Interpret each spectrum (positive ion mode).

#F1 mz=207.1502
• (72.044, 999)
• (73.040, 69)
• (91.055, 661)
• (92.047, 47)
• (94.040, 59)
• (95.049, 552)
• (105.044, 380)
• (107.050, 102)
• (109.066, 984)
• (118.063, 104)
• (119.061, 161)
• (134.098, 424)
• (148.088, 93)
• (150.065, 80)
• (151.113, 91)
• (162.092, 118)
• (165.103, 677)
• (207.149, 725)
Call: Isoproturon, CC(C)c1ccc(NC(=O)N(C)C)cc1 or a close isomer (C12H18N2O, [M+H]+). Confidence 0.99. It comes off at 5.7 min.
Annotated peaks: m/z 207.149 C12H19N2O+ precursor | m/z 165.103 C9H13N2O+ | m/z 162.092 C10H12NO+ | m/z 151.113 C10H15O+ | m/z 119.061 C7H7N2+ | m/z 105.044 C6H5N2+ | m/z 95.049 C6H7O+ | m/z 91.055 C7H7+ | m/z 73.040 C2H5N2O+ | m/z 72.044 C3H6NO+
Candidates for C12H18N2O [M+H]+, with the chance of each: Isoproturon, CC(C)c1ccc(NC(=O)N(C)C)cc1, p=0.49 | other, p=0.51

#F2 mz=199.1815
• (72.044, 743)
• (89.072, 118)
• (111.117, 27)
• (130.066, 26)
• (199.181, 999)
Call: Likely formula C11H22N2O ([M+H]+, ion C11H23N2O+). Confidence 0.92. It comes off at 6.1 min.
Annotated peaks: m/z 199.181 C11H23N2O+ precursor | m/z 89.072 C3H9N2O+ | m/z 72.044 C3H6NO+
Candidates for C11H22N2O [M+H]+, with the chance of each: Cycluron, CN(C)C(=O)NC1CCCCCCC1, p=0.19 | other, p=0.81

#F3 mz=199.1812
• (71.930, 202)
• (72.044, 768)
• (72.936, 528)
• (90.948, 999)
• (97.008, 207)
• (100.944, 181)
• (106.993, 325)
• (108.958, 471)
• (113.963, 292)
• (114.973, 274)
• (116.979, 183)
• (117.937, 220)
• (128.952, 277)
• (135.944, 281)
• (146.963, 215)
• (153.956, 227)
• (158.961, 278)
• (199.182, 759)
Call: No annotation. It comes off at 8.2 min.

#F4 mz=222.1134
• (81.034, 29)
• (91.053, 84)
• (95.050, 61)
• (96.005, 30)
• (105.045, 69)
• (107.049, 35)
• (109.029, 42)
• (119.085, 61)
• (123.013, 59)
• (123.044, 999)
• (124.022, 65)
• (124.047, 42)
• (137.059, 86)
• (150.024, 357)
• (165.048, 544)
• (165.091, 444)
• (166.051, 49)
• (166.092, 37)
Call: Ion formula C12H16NO3+; adduct and structure open. Confidence 1.00. It comes off at 8.4 min.
Annotated peaks: m/z 165.091 C10H13O2+ | m/z 137.059 C8H9O2+ | m/z 123.044 C7H7O2+ | m/z 119.085 C9H11+ | m/z 109.029 C6H5O2+ | m/z 95.050 C6H7O+

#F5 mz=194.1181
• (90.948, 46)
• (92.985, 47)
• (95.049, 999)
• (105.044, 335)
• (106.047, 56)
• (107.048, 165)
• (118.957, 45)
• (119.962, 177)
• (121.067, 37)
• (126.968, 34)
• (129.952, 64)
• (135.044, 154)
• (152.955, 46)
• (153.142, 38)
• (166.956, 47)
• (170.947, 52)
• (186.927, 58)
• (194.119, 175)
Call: Ion formula C11H16NO2+; adduct and structure open. Confidence 1.00. It comes off at 8.1 min.
Annotated peaks: m/z 194.119 C11H16NO2+ precursor | m/z 135.044 C8H7O2+ | m/z 95.049 C6H7O+

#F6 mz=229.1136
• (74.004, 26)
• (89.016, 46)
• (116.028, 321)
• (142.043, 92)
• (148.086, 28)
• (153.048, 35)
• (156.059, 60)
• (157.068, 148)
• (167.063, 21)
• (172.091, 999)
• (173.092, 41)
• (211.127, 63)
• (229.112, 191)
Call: Tebuthiuron, C9H16N4OS, [M+H]+, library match (level 2). SMILES CNC(=O)N(C)c1nnc(C(C)(C)C)s1. It comes off at 6.4 min.
Annotated peaks: m/z 229.112 C9H17N4OS+ precursor | m/z 172.091 C7H14N3S+ from *N(C)c1nnc(C(C)(C)C)s1 | m/z 156.059 C6H10N3S+ | m/z 142.043 C5H8N3S+ | m/z 116.028 C3H6N3S+

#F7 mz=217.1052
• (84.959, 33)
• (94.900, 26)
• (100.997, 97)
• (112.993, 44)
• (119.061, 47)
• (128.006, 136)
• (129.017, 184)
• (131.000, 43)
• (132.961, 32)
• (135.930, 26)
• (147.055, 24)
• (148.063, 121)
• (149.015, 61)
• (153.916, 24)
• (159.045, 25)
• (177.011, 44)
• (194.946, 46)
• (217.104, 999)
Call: No annotation. It comes off at 8.1 min.

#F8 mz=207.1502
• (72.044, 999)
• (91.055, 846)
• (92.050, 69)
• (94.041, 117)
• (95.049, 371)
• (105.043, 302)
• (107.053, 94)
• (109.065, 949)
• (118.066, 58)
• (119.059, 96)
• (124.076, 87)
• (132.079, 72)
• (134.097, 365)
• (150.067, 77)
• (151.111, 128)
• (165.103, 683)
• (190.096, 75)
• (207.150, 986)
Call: Isoproturon, CC(C)c1ccc(NC(=O)N(C)C)cc1 or a close isomer (C12H18N2O, [M+H]+). Likely class: Benzene and substituted derivatives. Confidence 0.98. It comes off at 6.0 min.
Annotated peaks: m/z 207.150 C12H19N2O+ precursor | m/z 165.103 C9H13N2O+ | m/z 134.097 C9H12N+ | m/z 124.076 C7H10NO+ | m/z 118.066 C8H8N+ | m/z 109.065 C7H9O+ | m/z 95.049 C6H7O+ | m/z 94.041 C6H6O+• | m/z 92.050 C6H6N+ | m/z 91.055 C7H7+ | m/z 72.044 C3H6NO+
Candidates for C12H18N2O [M+H]+, with the chance of each: Isoproturon, CC(C)c1ccc(NC(=O)N(C)C)cc1, p=0.49 | other, p=0.51

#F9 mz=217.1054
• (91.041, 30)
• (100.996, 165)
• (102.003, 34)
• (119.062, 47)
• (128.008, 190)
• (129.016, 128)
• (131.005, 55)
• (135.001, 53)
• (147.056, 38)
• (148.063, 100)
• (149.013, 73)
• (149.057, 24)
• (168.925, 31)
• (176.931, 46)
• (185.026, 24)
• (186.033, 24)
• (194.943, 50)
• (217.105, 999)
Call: Not annotated. It comes off at 8.2 min.

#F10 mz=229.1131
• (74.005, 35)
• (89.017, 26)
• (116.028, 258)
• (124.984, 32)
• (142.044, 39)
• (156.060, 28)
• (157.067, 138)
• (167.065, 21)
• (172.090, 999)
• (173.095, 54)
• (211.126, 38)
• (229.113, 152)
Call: Neutral formula C9H16N4OS ([M+H]+); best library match Tebuthiuron, SMILES CNC(=O)N(C)c1nnc(C(C)(C)C)s1. It comes off at 5.7 min.
Annotated peaks: m/z 229.113 C9H17N4OS+ precursor | m/z 172.090 C7H14N3S+ from *N(C)c1nnc(C(C)(C)C)s1 | m/z 142.044 C5H8N3S+ | m/z 116.028 C3H6N3S+ | m/z 89.017 C2H5N2S+

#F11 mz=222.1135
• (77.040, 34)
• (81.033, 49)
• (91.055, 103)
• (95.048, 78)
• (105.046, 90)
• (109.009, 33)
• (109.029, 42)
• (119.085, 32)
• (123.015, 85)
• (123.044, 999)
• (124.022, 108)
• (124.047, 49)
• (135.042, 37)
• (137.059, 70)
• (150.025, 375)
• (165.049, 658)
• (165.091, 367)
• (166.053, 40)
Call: Ion formula C12H16NO3+; adduct and structure open. Confidence 1.00. It comes off at 8.3 min.
Annotated peaks: m/z 165.091 C10H13O2+ | m/z 137.059 C8H9O2+ | m/z 123.044 C7H7O2+ | m/z 109.029 C6H5O2+ | m/z 91.055 C7H7+

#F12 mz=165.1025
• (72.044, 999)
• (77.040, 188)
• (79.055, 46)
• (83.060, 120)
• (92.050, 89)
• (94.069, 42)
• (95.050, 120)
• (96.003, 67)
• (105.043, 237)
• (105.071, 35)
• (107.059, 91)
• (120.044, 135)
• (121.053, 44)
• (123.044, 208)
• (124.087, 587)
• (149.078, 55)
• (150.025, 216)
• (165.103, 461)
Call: Ion formula C9H13N2O+; adduct and structure open. Possibly formed in the source. Confidence 0.98. It comes off at 5.8 min.
Annotated peaks: m/z 165.103 C9H13N2O+ precursor | m/z 120.044 C7H6NO+ | m/z 95.050 C6H7O+ | m/z 92.050 C6H6N+ | m/z 83.060 C4H7N2+ | m/z 79.055 C6H7+ | m/z 77.040 C6H5+ | m/z 72.044 C3H6NO+

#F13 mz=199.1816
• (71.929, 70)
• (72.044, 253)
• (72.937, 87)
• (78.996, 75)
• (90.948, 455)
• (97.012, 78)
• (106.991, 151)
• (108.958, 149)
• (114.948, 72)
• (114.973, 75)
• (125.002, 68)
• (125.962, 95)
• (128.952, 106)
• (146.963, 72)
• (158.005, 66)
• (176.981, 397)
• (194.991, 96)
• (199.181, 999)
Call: Not annotated. It comes off at 8.4 min.

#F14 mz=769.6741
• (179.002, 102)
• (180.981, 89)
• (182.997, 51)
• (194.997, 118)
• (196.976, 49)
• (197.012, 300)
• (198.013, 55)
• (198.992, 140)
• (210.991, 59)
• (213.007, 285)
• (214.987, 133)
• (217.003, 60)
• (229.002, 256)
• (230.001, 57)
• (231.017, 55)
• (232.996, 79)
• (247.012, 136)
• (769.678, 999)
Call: No annotation. It comes off at 6.0 min.

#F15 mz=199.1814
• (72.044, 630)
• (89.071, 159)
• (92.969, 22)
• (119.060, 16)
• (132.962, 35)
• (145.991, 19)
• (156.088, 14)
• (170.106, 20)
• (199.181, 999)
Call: Likely formula C11H22N2O ([M+H]+, ion C11H23N2O+). Likely class: Organic carbonic acids and derivatives. Confidence 0.91. It comes off at 6.3 min.
Annotated peaks: m/z 199.181 C11H23N2O+ precursor | m/z 89.071 C3H9N2O+ | m/z 72.044 C3H6NO+
Candidates for C11H22N2O [M+H]+, with the chance of each: Cycluron, CN(C)C(=O)NC1CCCCCCC1, p=0.18 | other, p=0.82

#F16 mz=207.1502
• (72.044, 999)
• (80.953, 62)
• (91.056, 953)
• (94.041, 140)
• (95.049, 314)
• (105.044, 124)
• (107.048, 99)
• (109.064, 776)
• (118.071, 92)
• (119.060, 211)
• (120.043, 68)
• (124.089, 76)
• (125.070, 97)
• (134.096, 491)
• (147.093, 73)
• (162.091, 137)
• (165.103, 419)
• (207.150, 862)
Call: Isoproturon, CC(C)c1ccc(NC(=O)N(C)C)cc1 or a close isomer (C12H18N2O, [M+H]+). Confidence 0.97. It comes off at 6.2 min.
Annotated peaks: m/z 207.150 C12H19N2O+ precursor | m/z 165.103 C9H13N2O+ | m/z 162.091 C10H12NO+ | m/z 147.093 C9H11N2+ | m/z 134.096 C9H12N+ | m/z 119.060 C7H7N2+ | m/z 109.064 C7H9O+ | m/z 95.049 C6H7O+ | m/z 94.041 C6H6O+• | m/z 72.044 C3H6NO+
Candidates for C12H18N2O [M+H]+, with the chance of each: Isoproturon, CC(C)c1ccc(NC(=O)N(C)C)cc1, p=0.49 | other, p=0.51

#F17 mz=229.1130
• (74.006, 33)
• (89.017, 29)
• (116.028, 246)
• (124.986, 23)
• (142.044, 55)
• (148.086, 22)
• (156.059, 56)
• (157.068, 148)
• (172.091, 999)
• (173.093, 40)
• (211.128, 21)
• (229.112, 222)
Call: C9H16N4OS, seen as [M+H]+. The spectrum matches Tebuthiuron, CNC(=O)N(C)c1nnc(C(C)(C)C)s1 (MSI level 2). It comes off at 5.7 min.
Annotated peaks: m/z 229.112 C9H17N4OS+ precursor | m/z 172.091 C7H14N3S+ from *N(C)c1nnc(C(C)(C)C)s1 | m/z 156.059 C6H10N3S+ | m/z 142.044 C5H8N3S+ | m/z 116.028 C3H6N3S+ | m/z 89.017 C2H5N2S+ | m/z 74.006 C2H4NS+

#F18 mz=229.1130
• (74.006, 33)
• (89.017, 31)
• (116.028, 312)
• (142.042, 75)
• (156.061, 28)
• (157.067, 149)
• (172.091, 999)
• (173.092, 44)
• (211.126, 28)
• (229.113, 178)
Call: [M+H]+ of Tebuthiuron (C9H16N4OS); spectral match. CNC(=O)N(C)c1nnc(C(C)(C)C)s1. It comes off at 6.2 min.
Annotated peaks: m/z 229.113 C9H17N4OS+ precursor | m/z 172.091 C7H14N3S+ from *N(C)c1nnc(C(C)(C)C)s1 | m/z 116.028 C3H6N3S+ | m/z 89.017 C2H5N2S+ | m/z 74.006 C2H4NS+

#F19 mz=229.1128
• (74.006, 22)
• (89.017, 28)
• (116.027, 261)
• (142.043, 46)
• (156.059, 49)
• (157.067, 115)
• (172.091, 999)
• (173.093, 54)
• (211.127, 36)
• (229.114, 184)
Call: [M+H]+ of Tebuthiuron (C9H16N4OS); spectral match. CNC(=O)N(C)c1nnc(C(C)(C)C)s1. It comes off at 6.1 min.
Annotated peaks: m/z 229.114 C9H17N4OS+ precursor | m/z 172.091 C7H14N3S+ from *N(C)c1nnc(C(C)(C)C)s1 | m/z 156.059 C6H10N3S+ | m/z 142.043 C5H8N3S+ | m/z 116.027 C3H6N3S+ | m/z 89.017 C2H5N2S+ | m/z 74.006 C2H4NS+

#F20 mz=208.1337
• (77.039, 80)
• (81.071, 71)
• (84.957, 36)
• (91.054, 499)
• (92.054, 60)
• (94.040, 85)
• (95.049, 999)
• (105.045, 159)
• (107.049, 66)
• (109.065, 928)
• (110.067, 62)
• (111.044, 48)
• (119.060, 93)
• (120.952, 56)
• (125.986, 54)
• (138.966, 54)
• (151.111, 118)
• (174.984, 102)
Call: Ion formula C12H18NO2+; adduct and structure open. Likely class: Benzene and substituted derivatives. Confidence 1.00. It comes off at 8.5 min.
Annotated peaks: m/z 111.044 C6H7O2+ | m/z 109.065 C7H9O+ | m/z 107.049 C7H7O+ | m/z 95.049 C6H7O+ | m/z 91.054 C7H7+ | m/z 81.071 C6H9+ | m/z 77.039 C6H5+

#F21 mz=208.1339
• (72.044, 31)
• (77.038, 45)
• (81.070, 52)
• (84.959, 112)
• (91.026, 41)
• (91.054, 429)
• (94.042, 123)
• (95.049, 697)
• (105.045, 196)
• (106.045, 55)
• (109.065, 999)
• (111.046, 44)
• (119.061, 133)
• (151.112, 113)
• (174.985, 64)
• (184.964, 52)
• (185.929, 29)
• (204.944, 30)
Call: Ion formula C12H18NO2+; adduct and structure open. Confidence 1.00. It comes off at 8.2 min.
Annotated peaks: m/z 151.112 C10H15O+ | m/z 109.065 C7H9O+ | m/z 95.049 C6H7O+ | m/z 94.042 C6H6O+• | m/z 91.054 C7H7+ | m/z 81.070 C6H9+ | m/z 77.038 C6H5+

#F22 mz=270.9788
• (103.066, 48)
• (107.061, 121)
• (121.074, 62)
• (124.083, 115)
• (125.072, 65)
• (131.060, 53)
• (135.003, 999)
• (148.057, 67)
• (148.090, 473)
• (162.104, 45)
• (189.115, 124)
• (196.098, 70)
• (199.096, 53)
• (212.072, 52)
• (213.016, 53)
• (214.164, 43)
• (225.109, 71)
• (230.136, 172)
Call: Not annotated. It comes off at 7.7 min.

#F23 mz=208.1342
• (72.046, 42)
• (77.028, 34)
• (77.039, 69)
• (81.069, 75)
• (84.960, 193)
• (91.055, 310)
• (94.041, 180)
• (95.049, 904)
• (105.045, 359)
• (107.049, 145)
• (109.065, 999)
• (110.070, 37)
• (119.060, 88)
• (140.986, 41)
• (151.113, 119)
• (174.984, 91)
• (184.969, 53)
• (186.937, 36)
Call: Ion formula C12H18NO2+; adduct and structure open. Confidence 1.00. It comes off at 8.4 min.
Annotated peaks: m/z 151.113 C10H15O+ | m/z 109.065 C7H9O+ | m/z 107.049 C7H7O+ | m/z 95.049 C6H7O+ | m/z 94.041 C6H6O+• | m/z 91.055 C7H7+ | m/z 81.069 C6H9+ | m/z 77.039 C6H5+ | m/z 72.046 C3H6NO+

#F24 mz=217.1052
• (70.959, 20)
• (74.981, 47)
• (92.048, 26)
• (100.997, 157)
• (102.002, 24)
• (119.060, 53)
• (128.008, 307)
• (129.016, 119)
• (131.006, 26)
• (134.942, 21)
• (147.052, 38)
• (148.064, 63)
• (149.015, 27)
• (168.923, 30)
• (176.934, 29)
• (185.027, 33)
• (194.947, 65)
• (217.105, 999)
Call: No annotation. It comes off at 8.3 min.

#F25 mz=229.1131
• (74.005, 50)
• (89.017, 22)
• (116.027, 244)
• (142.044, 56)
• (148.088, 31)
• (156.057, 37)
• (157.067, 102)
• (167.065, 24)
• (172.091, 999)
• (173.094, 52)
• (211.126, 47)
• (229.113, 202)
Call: Tebuthiuron, C9H16N4OS, [M+H]+, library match (level 2). SMILES CNC(=O)N(C)c1nnc(C(C)(C)C)s1. It comes off at 6.4 min.
Annotated peaks: m/z 229.113 C9H17N4OS+ precursor | m/z 172.091 C7H14N3S+ from *N(C)c1nnc(C(C)(C)C)s1 | m/z 142.044 C5H8N3S+ | m/z 116.027 C3H6N3S+ | m/z 89.017 C2H5N2S+

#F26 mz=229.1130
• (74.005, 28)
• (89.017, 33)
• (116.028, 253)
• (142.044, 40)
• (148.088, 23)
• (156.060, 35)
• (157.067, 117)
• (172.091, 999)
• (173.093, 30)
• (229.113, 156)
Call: Tebuthiuron, C9H16N4OS, [M+H]+, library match (level 2). SMILES N(C)C(=O)N(C)c1nnc(C(C)(C)C)s1. It comes off at 5.9 min.
Annotated peaks: m/z 229.113 C9H17N4OS+ precursor | m/z 172.091 C7H14N3S+ from *N(C)c1nnc(C(C)(C)C)s1 | m/z 156.060 C6H10N3S+ | m/z 142.044 C5H8N3S+ | m/z 116.028 C3H6N3S+ | m/z 89.017 C2H5N2S+

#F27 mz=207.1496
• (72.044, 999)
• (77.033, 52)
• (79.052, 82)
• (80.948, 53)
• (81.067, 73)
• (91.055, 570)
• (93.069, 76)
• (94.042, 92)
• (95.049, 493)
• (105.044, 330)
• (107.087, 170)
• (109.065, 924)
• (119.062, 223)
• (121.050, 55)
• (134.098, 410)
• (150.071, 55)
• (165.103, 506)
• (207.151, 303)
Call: Isoproturon, CC(C)c1ccc(NC(=O)N(C)C)cc1 or a close isomer (C12H18N2O, [M+H]+). Confidence 0.98. It comes off at 5.5 min.
Annotated peaks: m/z 207.151 C12H19N2O+ precursor | m/z 165.103 C9H13N2O+ | m/z 109.065 C7H9O+ | m/z 107.087 C8H11+ | m/z 95.049 C6H7O+ | m/z 91.055 C7H7+ | m/z 72.044 C3H6NO+
Candidates for C12H18N2O [M+H]+, with the chance of each: Isoproturon, CC(C)c1ccc(NC(=O)N(C)C)cc1, p=0.49 | other, p=0.51

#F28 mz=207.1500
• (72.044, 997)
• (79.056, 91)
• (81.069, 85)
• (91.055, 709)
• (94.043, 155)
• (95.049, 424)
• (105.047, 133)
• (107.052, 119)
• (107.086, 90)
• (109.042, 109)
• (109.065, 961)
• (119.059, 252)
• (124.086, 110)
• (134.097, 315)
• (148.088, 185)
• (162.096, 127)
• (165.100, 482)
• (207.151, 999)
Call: Isoproturon, CC(C)c1ccc(NC(=O)N(C)C)cc1 or a close isomer (C12H18N2O, [M+H]+). Confidence 0.97. It comes off at 6.2 min.
Annotated peaks: m/z 207.151 C12H19N2O+ precursor | m/z 148.088 C10H12O+• | m/z 134.097 C9H12N+ | m/z 109.065 C7H9O+ | m/z 107.086 C8H11+ | m/z 95.049 C6H7O+ | m/z 91.055 C7H7+ | m/z 81.069 C6H9+ | m/z 72.044 C3H6NO+
Candidates for C12H18N2O [M+H]+, with the chance of each: Isoproturon, CC(C)c1ccc(NC(=O)N(C)C)cc1, p=0.49 | other, p=0.51

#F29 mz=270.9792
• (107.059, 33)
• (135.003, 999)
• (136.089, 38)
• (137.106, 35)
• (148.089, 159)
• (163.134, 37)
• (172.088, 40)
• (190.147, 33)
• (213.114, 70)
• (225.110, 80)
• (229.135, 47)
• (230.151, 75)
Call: No annotation. It comes off at 7.6 min.

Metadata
Acquired on: maXis
Run type: standard
Method: LC-MS/MS, qTOF maXis II HD
Material: pesticide standard mix 3
Dataset: Pesticide standards on the qTOF Maxis II HD in positive and negative ionisation mode. Collected for the EU project 3D-Plant2Cells
Tags: Standards, Pesticides
